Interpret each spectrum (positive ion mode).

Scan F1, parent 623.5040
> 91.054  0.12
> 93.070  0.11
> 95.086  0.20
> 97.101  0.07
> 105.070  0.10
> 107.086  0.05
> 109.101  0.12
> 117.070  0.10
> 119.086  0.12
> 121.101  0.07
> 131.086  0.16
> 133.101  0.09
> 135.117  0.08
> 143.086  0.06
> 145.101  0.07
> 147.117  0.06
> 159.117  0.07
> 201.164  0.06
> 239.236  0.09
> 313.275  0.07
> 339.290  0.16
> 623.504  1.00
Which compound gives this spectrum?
Likely formula C41H68O5 ([M+H-H2O]+, ion C41H67O4+). Class: Glycerolipids. Observed at 14.8 min.
Assigned peaks: 623.504 C41H67O4+ precursor | 339.290 C21H39O3+ | 313.275 C19H37O3+ | 239.236 C16H31O+ | 201.164 C15H21+ | 159.117 C12H15+ | 147.117 C11H15+ | 145.101 C11H13+ | 143.086 C11H11+ | 135.117 C10H15+ | 133.101 C10H13+ | 131.086 C10H11+ | 121.101 C9H13+ | 119.086 C9H11+ | 117.070 C9H9+ | 109.101 C8H13+ | 107.086 C8H11+ | 105.070 C8H9+ | 97.101 C7H13+ | 95.086 C7H11+ | 93.070 C7H9+ | 91.054 C7H7+

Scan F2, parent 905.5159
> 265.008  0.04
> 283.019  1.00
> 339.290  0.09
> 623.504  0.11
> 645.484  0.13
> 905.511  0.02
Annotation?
[M+Na]+ of PI 38:6, C47H79O13P. Observed at 14.4 min.
Assigned peaks: 905.511 C47H79NaO13P+ precursor | 645.484 C34H71NaO7P+ | 339.290 C21H39O3+ | 283.019 C6H13NaO9P+

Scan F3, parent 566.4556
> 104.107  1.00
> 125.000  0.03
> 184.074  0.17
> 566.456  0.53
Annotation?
The ion is C30H65NO6P+. Class: Glycerophospholipids. Observed at 15.1 min.
Assigned peaks: 566.456 C30H65NO6P+ precursor | 184.074 C5H15NO4P+ | 104.107 C5H14NO+

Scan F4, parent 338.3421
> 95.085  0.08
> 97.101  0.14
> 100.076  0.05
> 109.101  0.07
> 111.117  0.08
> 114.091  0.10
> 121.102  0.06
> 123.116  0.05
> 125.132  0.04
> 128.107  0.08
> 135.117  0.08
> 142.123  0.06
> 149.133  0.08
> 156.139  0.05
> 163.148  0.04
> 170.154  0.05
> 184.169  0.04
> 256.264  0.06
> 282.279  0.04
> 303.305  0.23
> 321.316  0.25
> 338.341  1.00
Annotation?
C22H43NO, seen as [M+H]+: FA 22:1 amide. Belongs to fatty acid amide. Observed at 14.2 min.
Assigned peaks: 338.341 C22H44NO+ precursor | 321.316 C22H41O+ | 303.305 C22H39+ | 282.279 C18H36NO+ | 184.169 C11H22NO+ | 170.154 C10H20NO+ | 163.148 C12H19+ | 156.139 C9H18NO+ | 149.133 C11H17+ | 142.123 C8H16NO+ | 135.117 C10H15+ | 128.107 C7H14NO+ | 125.132 C9H17+ | 123.116 C9H15+ | 121.102 C9H13+ | 114.091 C6H12NO+ | 111.117 C8H15+ | 109.101 C8H13+ | 97.101 C7H13+

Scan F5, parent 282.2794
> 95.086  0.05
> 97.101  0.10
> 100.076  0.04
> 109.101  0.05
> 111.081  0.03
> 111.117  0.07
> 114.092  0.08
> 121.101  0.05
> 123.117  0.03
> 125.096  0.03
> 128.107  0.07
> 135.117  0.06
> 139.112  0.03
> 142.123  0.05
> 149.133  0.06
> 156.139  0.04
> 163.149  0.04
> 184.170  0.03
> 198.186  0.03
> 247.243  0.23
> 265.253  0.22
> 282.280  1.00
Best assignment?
C18H35NO, seen as [M+H]+: FA 18:1 amide. Belongs to fatty acid amide. Observed at 14.7 min.
Assigned peaks: 282.280 C18H36NO+ precursor | 265.253 C18H33O+ | 247.243 C18H31+ | 198.186 C12H24NO+ | 184.170 C11H22NO+ | 156.139 C9H18NO+ | 149.133 C11H17+ | 142.123 C8H16NO+ | 139.112 C9H15O+ | 135.117 C10H15+ | 128.107 C7H14NO+ | 125.096 C8H13O+ | 123.117 C9H15+ | 121.101 C9H13+ | 114.092 C6H12NO+ | 111.117 C8H15+ | 111.081 C7H11O+ | 109.101 C8H13+ | 100.076 C5H10NO+ | 97.101 C7H13+ | 95.086 C7H11+

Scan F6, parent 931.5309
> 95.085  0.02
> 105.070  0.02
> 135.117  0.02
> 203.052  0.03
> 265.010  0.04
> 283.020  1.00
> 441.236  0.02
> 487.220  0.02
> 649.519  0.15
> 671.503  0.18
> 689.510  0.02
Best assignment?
Likely formula C49H81O13P ([M+Na]+, ion C49H81NaO13P+). Class: Glycerophospholipids. Observed at 15.3 min.
Assigned peaks: 283.020 C6H13NaO9P+

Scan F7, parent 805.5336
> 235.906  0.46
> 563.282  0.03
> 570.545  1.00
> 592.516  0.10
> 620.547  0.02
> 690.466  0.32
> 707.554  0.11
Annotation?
No confident match or formula. Observed at 14.2 min.

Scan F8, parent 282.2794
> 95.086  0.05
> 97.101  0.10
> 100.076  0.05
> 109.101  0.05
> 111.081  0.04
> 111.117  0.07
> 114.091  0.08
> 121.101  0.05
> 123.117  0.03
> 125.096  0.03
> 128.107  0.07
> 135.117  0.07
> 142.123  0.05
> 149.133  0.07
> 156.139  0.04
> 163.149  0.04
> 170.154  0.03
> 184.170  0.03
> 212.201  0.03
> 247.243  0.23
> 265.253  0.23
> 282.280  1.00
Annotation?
C18H35NO, seen as [M+H]+: FA 18:1 amide. Compound class: fatty acid amide. Observed at 14.3 min.
Assigned peaks: 282.280 C18H36NO+ precursor | 265.253 C18H33O+ | 247.243 C18H31+ | 212.201 C13H26NO+ | 184.170 C11H22NO+ | 170.154 C10H20NO+ | 156.139 C9H18NO+ | 149.133 C11H17+ | 142.123 C8H16NO+ | 135.117 C10H15+ | 128.107 C7H14NO+ | 125.096 C8H13O+ | 123.117 C9H15+ | 121.101 C9H13+ | 114.091 C6H12NO+ | 111.117 C8H15+ | 111.081 C7H11O+ | 109.101 C8H13+ | 100.076 C5H10NO+ | 97.101 C7H13+ | 95.086 C7H11+

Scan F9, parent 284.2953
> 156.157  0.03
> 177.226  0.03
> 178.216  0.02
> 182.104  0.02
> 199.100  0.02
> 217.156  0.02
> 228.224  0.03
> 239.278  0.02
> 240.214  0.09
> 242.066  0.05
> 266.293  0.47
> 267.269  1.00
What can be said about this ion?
The ion is C18H38NO+. Observed at 15.2 min.
Assigned peaks: 267.269 C18H35O+

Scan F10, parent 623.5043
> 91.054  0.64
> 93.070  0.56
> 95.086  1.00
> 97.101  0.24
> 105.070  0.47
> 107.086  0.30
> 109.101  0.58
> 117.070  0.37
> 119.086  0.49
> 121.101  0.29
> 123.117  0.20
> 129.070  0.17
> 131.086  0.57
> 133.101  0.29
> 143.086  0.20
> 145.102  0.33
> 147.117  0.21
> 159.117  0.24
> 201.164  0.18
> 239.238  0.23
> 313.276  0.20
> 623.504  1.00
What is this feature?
The ion is C41H67O4+. Class: Glycerolipids. Observed at 15.0 min.
Assigned peaks: 623.504 C41H67O4+ precursor | 239.238 C16H31O+ | 201.164 C15H21+ | 159.117 C12H15+ | 147.117 C11H15+ | 145.102 C11H13+ | 143.086 C11H11+ | 133.101 C10H13+ | 131.086 C10H11+ | 129.070 C10H9+ | 123.117 C9H15+ | 121.101 C9H13+ | 119.086 C9H11+ | 117.070 C9H9+ | 109.101 C8H13+ | 107.086 C8H11+ | 105.070 C8H9+ | 97.101 C7H13+ | 95.086 C7H11+ | 93.070 C7H9+ | 91.054 C7H7+

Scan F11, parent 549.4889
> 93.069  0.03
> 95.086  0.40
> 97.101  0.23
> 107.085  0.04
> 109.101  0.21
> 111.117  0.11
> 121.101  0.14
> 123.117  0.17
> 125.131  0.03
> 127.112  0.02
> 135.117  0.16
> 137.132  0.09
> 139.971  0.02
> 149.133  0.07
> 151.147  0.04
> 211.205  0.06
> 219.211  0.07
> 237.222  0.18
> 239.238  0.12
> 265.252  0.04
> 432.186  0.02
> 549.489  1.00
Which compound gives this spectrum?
Likely formula C35H66O5 ([M+H-H2O]+, ion C35H65O4+). Class: Glycerolipids. Observed at 15.2 min.
Assigned peaks: 549.489 C35H65O4+ precursor | 239.238 C16H31O+ | 237.222 C16H29O+ | 219.211 C16H27+ | 211.205 C14H27O+ | 151.147 C11H19+ | 149.133 C11H17+ | 137.132 C10H17+ | 135.117 C10H15+ | 127.112 C8H15O+ | 123.117 C9H15+ | 121.101 C9H13+ | 111.117 C8H15+ | 109.101 C8H13+ | 107.085 C8H11+ | 97.101 C7H13+ | 95.086 C7H11+ | 93.069 C7H9+

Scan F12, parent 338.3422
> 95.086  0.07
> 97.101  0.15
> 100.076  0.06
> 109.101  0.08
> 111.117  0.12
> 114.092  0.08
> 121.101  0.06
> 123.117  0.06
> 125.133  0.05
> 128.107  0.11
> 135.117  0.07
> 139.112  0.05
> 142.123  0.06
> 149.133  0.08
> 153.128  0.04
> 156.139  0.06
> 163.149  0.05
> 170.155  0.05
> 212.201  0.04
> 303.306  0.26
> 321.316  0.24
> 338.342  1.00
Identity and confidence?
Lipid FA 22:1 amide (C22H43NO, [M+H]+), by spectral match. (fatty acid amide). Observed at 14.5 min.
Assigned peaks: 338.342 C22H44NO+ precursor | 321.316 C22H41O+ | 303.306 C22H39+ | 212.201 C13H26NO+ | 170.155 C10H20NO+ | 163.149 C12H19+ | 156.139 C9H18NO+ | 153.128 C10H17O+ | 149.133 C11H17+ | 142.123 C8H16NO+ | 139.112 C9H15O+ | 135.117 C10H15+ | 128.107 C7H14NO+ | 125.133 C9H17+ | 123.117 C9H15+ | 121.101 C9H13+ | 114.092 C6H12NO+ | 111.117 C8H15+ | 109.101 C8H13+ | 100.076 C5H10NO+ | 97.101 C7H13+ | 95.086 C7H11+

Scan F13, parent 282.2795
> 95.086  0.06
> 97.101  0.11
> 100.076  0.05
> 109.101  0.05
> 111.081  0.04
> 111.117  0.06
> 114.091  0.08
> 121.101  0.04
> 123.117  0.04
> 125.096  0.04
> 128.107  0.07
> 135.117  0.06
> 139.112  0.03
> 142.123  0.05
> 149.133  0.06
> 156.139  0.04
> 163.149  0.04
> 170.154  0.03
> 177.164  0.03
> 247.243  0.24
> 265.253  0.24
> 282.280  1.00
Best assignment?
FA 18:1 amide, C18H35NO, [M+H]+ (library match). Compound class: fatty acid amide. Observed at 14.5 min.
Assigned peaks: 282.280 C18H36NO+ precursor | 265.253 C18H33O+ | 247.243 C18H31+ | 170.154 C10H20NO+ | 156.139 C9H18NO+ | 149.133 C11H17+ | 142.123 C8H16NO+ | 139.112 C9H15O+ | 135.117 C10H15+ | 128.107 C7H14NO+ | 125.096 C8H13O+ | 123.117 C9H15+ | 121.101 C9H13+ | 114.091 C6H12NO+ | 111.117 C8H15+ | 111.081 C7H11O+ | 109.101 C8H13+ | 100.076 C5H10NO+ | 97.101 C7H13+ | 95.086 C7H11+

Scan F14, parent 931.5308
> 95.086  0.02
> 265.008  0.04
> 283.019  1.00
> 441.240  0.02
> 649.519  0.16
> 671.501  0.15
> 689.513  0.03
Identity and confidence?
Likely formula C49H81O13P ([M+Na]+, ion C49H81NaO13P+). Class: Glycerophospholipids. Observed at 15.1 min.
Assigned peaks: 283.019 C6H13NaO9P+ | 265.008 C6H11NaO8P+

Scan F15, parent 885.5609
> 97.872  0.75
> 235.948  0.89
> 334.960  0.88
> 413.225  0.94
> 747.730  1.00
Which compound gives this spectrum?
No confident match or formula. Observed at 14.7 min.

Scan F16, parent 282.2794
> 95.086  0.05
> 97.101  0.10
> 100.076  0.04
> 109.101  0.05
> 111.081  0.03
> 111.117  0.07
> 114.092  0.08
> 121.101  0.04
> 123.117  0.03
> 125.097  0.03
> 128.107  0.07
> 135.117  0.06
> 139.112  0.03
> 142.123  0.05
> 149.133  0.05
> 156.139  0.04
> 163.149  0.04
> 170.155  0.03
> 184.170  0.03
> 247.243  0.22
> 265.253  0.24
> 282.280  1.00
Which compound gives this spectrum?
C18H35NO, seen as [M+H]+: FA 18:1 amide. The chain is known only by its carbons and double bonds. Compound class: fatty acid amide. Observed at 15.0 min.
Assigned peaks: 282.280 C18H36NO+ precursor | 265.253 C18H33O+ | 247.243 C18H31+ | 184.170 C11H22NO+ | 170.155 C10H20NO+ | 156.139 C9H18NO+ | 149.133 C11H17+ | 142.123 C8H16NO+ | 139.112 C9H15O+ | 135.117 C10H15+ | 128.107 C7H14NO+ | 125.097 C8H13O+ | 123.117 C9H15+ | 121.101 C9H13+ | 114.092 C6H12NO+ | 111.117 C8H15+ | 111.081 C7H11O+ | 109.101 C8H13+ | 100.076 C5H10NO+ | 97.101 C7H13+ | 95.086 C7H11+

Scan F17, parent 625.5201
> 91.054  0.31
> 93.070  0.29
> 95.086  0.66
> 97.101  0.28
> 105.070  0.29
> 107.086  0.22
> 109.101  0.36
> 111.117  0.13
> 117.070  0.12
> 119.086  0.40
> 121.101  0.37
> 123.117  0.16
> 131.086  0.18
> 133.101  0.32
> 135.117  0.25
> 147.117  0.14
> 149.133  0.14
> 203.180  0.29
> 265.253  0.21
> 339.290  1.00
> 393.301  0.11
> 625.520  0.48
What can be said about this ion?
Likely formula C41H70O5 ([M+H-H2O]+, ion C41H69O4+). Class: Glycerolipids. Observed at 15.5 min.
Assigned peaks: 625.520 C41H69O4+ precursor | 393.301 C24H41O4+ | 339.290 C21H39O3+ | 265.253 C18H33O+ | 203.180 C15H23+ | 149.133 C11H17+ | 147.117 C11H15+ | 135.117 C10H15+ | 133.101 C10H13+ | 131.086 C10H11+ | 123.117 C9H15+ | 121.101 C9H13+ | 119.086 C9H11+ | 117.070 C9H9+ | 111.117 C8H15+ | 109.101 C8H13+ | 107.086 C8H11+ | 105.070 C8H9+ | 97.101 C7H13+ | 95.086 C7H11+ | 93.070 C7H9+ | 91.054 C7H7+

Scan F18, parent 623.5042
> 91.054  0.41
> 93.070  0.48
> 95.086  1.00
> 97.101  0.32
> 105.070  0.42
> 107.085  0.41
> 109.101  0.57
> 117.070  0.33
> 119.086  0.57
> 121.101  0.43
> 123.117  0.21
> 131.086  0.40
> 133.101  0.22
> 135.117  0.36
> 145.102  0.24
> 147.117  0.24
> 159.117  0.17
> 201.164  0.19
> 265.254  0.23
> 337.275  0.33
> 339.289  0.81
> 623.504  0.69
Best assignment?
The ion is C41H67O4+. Class: Glycerolipids. Observed at 14.2 min.
Assigned peaks: 623.504 C41H67O4+ precursor | 339.289 C21H39O3+ | 337.275 C21H37O3+ | 265.254 C18H33O+ | 201.164 C15H21+ | 159.117 C12H15+ | 147.117 C11H15+ | 145.102 C11H13+ | 135.117 C10H15+ | 133.101 C10H13+ | 131.086 C10H11+ | 123.117 C9H15+ | 121.101 C9H13+ | 119.086 C9H11+ | 117.070 C9H9+ | 109.101 C8H13+ | 107.085 C8H11+ | 105.070 C8H9+ | 97.101 C7H13+ | 95.086 C7H11+ | 93.070 C7H9+ | 91.054 C7H7+

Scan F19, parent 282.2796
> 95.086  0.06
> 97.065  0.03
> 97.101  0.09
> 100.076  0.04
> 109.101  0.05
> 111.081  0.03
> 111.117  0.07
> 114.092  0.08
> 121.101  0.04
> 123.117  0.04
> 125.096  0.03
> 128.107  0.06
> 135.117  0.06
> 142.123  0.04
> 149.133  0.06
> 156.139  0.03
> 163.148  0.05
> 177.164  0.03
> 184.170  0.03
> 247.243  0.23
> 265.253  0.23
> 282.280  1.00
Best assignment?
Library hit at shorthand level: FA 18:1 amide | C18H35NO | [M+H]+. (fatty acid amide). Observed at 14.9 min.
Assigned peaks: 282.280 C18H36NO+ precursor | 265.253 C18H33O+ | 247.243 C18H31+ | 184.170 C11H22NO+ | 156.139 C9H18NO+ | 149.133 C11H17+ | 142.123 C8H16NO+ | 135.117 C10H15+ | 128.107 C7H14NO+ | 125.096 C8H13O+ | 123.117 C9H15+ | 121.101 C9H13+ | 114.092 C6H12NO+ | 111.117 C8H15+ | 111.081 C7H11O+ | 109.101 C8H13+ | 100.076 C5H10NO+ | 97.101 C7H13+ | 97.065 C6H9O+ | 95.086 C7H11+

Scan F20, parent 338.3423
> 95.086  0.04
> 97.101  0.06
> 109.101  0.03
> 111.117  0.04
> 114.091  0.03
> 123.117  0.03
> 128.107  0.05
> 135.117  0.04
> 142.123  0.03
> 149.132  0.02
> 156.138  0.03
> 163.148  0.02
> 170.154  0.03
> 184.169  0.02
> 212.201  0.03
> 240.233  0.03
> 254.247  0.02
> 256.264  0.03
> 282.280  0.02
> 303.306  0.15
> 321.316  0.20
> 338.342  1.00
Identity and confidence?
[M+H]+ of C22H43NO. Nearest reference: FA 22:1 amide; the fit is partial. (fatty acid amide). Observed at 14.8 min.
Assigned peaks: 338.342 C22H44NO+ precursor | 321.316 C22H41O+ | 303.306 C22H39+ | 282.280 C18H36NO+ | 254.247 C16H32NO+ | 240.233 C15H30NO+ | 212.201 C13H26NO+ | 184.169 C11H22NO+ | 170.154 C10H20NO+ | 163.148 C12H19+ | 156.138 C9H18NO+ | 149.132 C11H17+ | 142.123 C8H16NO+ | 135.117 C10H15+ | 128.107 C7H14NO+ | 123.117 C9H15+ | 114.091 C6H12NO+ | 111.117 C8H15+ | 109.101 C8H13+ | 97.101 C7H13+ | 95.086 C7H11+

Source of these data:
Sample origin: Homo sapiens
Instrument: LTQ Orbitrap Velos
Study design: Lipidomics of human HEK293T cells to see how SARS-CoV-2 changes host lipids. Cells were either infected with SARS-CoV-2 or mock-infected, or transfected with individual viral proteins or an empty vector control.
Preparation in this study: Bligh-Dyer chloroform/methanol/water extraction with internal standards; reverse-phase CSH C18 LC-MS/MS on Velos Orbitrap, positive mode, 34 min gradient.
Sample metadata: material: cells; strain: HEK293T-ACE2; treatment: SARS-CoV-2 infection (USA-WA1/2020)
Title: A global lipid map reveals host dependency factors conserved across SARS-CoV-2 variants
